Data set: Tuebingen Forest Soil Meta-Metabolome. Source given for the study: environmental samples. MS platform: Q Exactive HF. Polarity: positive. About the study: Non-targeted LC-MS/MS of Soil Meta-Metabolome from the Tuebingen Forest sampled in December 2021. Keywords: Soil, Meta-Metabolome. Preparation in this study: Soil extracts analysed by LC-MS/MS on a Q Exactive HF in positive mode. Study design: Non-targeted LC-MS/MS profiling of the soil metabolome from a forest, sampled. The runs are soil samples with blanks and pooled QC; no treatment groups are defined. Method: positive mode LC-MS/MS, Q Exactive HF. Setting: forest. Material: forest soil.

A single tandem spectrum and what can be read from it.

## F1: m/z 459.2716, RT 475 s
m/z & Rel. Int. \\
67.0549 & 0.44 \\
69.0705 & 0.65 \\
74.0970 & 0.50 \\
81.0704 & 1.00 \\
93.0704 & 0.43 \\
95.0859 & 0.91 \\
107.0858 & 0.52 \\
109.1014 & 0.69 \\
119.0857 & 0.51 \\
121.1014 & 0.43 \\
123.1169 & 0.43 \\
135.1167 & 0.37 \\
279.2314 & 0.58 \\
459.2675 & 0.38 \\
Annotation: Ion C25H40NaO6+, likely [M+Na]+ of C25H40O6; structure open. Another ion of the same compound would help confirm this. Estimated probability 0.92.
Peak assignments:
- 459.2675 C25H40NaO6+ (precursor)
- 279.2314 C18H31O2+ (C7H9NaO4 lost)
- 119.0857 C9H11+
- 109.1014 C8H13+
- 107.0858 C8H11+
- 95.0859 C7H11+
- 93.0704 C7H9+
- 81.0704 C6H9+
- 69.0705 C5H9+
- 67.0549 C5H7+
